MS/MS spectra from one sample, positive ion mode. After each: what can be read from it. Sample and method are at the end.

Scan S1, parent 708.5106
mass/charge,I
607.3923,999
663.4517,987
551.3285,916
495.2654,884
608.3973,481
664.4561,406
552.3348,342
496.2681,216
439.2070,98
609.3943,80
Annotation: No annotation. Retention time: 11.8 min.

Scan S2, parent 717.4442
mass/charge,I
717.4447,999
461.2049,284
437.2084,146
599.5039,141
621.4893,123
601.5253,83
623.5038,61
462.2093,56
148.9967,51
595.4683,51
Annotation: Unknown. Retention time: 11.8 min.

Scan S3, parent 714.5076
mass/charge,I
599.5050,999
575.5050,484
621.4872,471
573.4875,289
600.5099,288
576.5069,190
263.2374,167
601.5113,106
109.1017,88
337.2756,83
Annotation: Composition C39H73NO8P+; not identified further. Likely class: Glycerophospholipids. Retention time: 9.4 min.
Fragment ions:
109.1017 = C8H13+
263.2374 = C18H31O+
573.4875 = C37H65O4+
575.5050 = C37H67O4+
621.4872 = C34H70O7P+ (loss of C5H3NO)

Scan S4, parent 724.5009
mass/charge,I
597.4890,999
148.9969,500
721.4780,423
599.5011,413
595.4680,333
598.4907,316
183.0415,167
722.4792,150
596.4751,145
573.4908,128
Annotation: Not annotated. Retention time: 10.5 min.

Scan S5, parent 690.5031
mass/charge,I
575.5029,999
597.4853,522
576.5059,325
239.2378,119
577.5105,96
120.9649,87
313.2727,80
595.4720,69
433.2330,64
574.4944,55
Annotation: Composition C37H73NO8P+; not identified further. Likely class: Glycerophospholipids. Retention time: 10.7 min.
Fragment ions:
239.2378 = C16H31O+
313.2727 = C19H37O3+
433.2330 = C21H38O7P+
574.4944 = C33H69NO4P+
597.4853 = C32H70O7P+ (loss of C5H3NO)

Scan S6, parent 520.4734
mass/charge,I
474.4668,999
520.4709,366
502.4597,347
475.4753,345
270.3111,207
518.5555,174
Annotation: Ion formula probably C33H62NO3+. Retention time: 10.8 min.
Fragment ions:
474.4668 = C32H60NO+ (loss of CH2O2)
502.4597 = C33H60NO2+ (loss of H2O)
520.4709 = C33H62NO3+ (precursor)

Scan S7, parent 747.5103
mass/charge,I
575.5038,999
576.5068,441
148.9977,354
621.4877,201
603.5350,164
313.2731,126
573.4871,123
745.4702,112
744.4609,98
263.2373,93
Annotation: No confident match or formula. Retention time: 10.0 min.

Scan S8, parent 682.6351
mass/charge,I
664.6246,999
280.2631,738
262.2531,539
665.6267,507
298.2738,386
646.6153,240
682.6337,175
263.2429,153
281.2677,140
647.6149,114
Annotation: C42H84NO5+; most likely C42H83NO5 as [M+H]+. No structure assigned. Likely class: Sphingolipids. Retention time: 10.0 min.
Fragment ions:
262.2531 = C18H32N+
280.2631 = C18H34NO+
298.2738 = C18H36NO2+
646.6153 = C42H80NO3+ (loss of 2 H2O)
664.6246 = C42H82NO4+ (loss of H2O)
682.6337 = C42H84NO5+ (precursor)

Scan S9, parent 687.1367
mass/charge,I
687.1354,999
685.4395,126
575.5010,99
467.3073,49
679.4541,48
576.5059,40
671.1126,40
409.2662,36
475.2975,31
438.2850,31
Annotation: Unassigned. Retention time: 12.0 min.

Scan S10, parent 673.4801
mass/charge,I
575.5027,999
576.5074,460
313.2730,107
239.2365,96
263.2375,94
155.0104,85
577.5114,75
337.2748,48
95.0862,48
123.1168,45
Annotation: C37H70O8P+; most likely C37H69O8P as [M+H]+. No structure assigned. Likely class: Glycerophospholipids. Retention time: 10.8 min.
Fragment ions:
95.0862 = C7H11+
123.1168 = C9H15+
155.0104 = C3H8O5P+
239.2365 = C16H31O+
263.2375 = C18H31O+
313.2730 = C19H37O3+
337.2748 = C21H37O3+
575.5027 = C37H67O4+ (loss of H3PO4)

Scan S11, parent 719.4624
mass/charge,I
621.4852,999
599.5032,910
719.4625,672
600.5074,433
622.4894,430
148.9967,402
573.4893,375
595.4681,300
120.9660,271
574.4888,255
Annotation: C39H69NaO8P+; most likely C39H69O8P as [M+Na]+. No structure assigned. Likely class: Glycerophospholipids. Retention time: 9.1 min.
Fragment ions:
148.9967 = C2H7NaO4P+
573.4893 = C37H65O4+
595.4681 = C37H64NaO4+
599.5032 = C37H68NaO4+
621.4852 = C39H66NaO4+ (loss of H3PO4)
719.4625 = C39H69NaO8P+ (precursor)

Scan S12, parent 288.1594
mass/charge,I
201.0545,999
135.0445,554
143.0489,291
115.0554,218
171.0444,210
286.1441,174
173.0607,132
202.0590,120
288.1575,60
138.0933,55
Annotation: Composition C17H22NO3+; not identified further. Likely class: Benzodioxoles. Retention time: 9.4 min.
Fragment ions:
135.0445 = C8H7O2+
143.0489 = C10H7O+
171.0444 = C11H7O2+
201.0545 = C12H9O3+ (loss of C5H13N)
288.1575 = C17H22NO3+ (precursor)

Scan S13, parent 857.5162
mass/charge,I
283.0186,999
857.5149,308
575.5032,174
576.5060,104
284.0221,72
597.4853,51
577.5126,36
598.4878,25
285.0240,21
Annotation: C43H79NaO13P+; most likely C43H79O13P as [M+Na]+. No structure assigned. Likely class: Glycerophospholipids. Retention time: 13.1 min.
Fragment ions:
283.0186 = C6H13NaO9P+
857.5149 = C43H79NaO13P+ (precursor)

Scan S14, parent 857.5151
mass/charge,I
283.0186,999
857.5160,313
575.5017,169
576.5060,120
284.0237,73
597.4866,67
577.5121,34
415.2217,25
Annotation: C43H79NaO13P+; most likely C43H79O13P as [M+Na]+. No structure assigned. Likely class: Glycerophospholipids. Retention time: 10.0 min.
Fragment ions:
283.0186 = C6H13NaO9P+
857.5160 = C43H79NaO13P+ (precursor)

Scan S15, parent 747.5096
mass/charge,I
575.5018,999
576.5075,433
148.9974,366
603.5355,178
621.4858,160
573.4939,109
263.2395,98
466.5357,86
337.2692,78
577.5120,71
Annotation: No confident match or formula. Retention time: 10.0 min.

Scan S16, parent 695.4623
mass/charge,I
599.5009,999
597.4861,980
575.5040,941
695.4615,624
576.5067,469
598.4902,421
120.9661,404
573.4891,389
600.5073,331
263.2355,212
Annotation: C37H69NaO8P+; most likely C37H69O8P as [M+Na]+. No structure assigned. Likely class: Glycerophospholipids. Retention time: 10.7 min.
Fragment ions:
263.2355 = C16H32NaO+
597.4861 = C37H66NaO4+ (loss of H3PO4)
599.5009 = C37H68NaO4+ (loss of HO4P)
695.4615 = C37H69NaO8P+ (precursor)

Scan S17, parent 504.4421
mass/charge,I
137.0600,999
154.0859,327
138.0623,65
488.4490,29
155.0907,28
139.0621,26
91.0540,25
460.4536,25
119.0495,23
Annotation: Composition C32H58NO3+; not identified further. Likely class: Phenols. Retention time: 10.5 min.
Fragment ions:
137.0600 = C8H9O2+
154.0859 = C8H12NO2+

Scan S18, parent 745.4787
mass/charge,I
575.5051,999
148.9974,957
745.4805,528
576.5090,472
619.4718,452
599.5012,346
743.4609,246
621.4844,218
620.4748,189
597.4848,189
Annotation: Unassigned. Retention time: 10.3 min.

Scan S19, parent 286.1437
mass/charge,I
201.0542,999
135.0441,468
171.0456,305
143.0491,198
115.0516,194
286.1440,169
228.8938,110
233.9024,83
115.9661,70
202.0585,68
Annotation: Composition C17H20NO3+; not identified further. Likely class: Benzodioxoles. Retention time: 11.6 min.
Fragment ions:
135.0441 = C8H7O2+
143.0491 = C10H7O+
201.0542 = C12H9O3+ (loss of C5H11N)
286.1440 = C17H20NO3+ (precursor)

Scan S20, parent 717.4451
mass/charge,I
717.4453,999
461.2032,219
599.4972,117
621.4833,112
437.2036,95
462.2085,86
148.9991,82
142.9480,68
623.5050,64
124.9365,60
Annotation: No annotation. Retention time: 11.7 min.

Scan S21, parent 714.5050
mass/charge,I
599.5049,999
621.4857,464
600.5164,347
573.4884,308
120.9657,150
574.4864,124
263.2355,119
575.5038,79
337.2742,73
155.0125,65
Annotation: [M+H]+ of PE 34:3, C39H72NO8P (rule-based lipid annotation). Retention time: 10.5 min.
Fragment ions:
337.2742 = C21H37O3+
573.4884 = C37H65O4+
575.5038 = C37H67O4+
621.4857 = C34H70O7P+ (loss of C5H3NO)

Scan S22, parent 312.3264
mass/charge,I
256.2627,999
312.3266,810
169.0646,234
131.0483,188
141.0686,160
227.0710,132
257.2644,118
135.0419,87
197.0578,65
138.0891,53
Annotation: C20H42NO+; most likely C20H41NO as [M+H]+. No structure assigned. Retention time: 9.3 min.
Fragment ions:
256.2627 = C16H34NO+ (loss of C4H8)
312.3266 = C20H42NO+ (precursor)

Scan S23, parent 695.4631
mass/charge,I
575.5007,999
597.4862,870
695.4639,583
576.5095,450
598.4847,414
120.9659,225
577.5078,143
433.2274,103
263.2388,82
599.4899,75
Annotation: C37H69NaO8P+; most likely C37H69O8P as [M+Na]+. No structure assigned. Likely class: Glycerophospholipids. Retention time: 12.1 min.
Fragment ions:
575.5007 = C35H68NaO4+
597.4862 = C37H66NaO4+ (loss of H3PO4)
695.4639 = C37H69NaO8P+ (precursor)

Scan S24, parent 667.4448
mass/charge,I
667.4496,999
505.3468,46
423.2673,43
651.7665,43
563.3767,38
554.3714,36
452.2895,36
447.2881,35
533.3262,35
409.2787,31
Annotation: Unassigned. Retention time: 11.7 min.

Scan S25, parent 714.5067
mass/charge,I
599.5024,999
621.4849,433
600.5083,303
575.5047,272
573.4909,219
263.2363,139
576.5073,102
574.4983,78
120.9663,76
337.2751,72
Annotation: Composition C39H73NO8P+; not identified further. Likely class: Glycerophospholipids. Retention time: 9.9 min.
Fragment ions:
263.2363 = C18H31O+
337.2751 = C21H37O3+
574.4983 = C33H69NO4P+
575.5047 = C37H67O4+
621.4849 = C34H70O7P+ (loss of C5H3NO)

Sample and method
Source given for the study: food metagenome
MS platform: maXis
Preparation in this study: Standard ethanol extraction; C18 reversed-phase UHPLC; Bruker maXis Impact QTOF, positive polarity data-dependent LC-MS/MS.
Extract: ethanol
Method: dilution 5x
Data set: GFOP - Food - Plate16 fruit/veg
Accession: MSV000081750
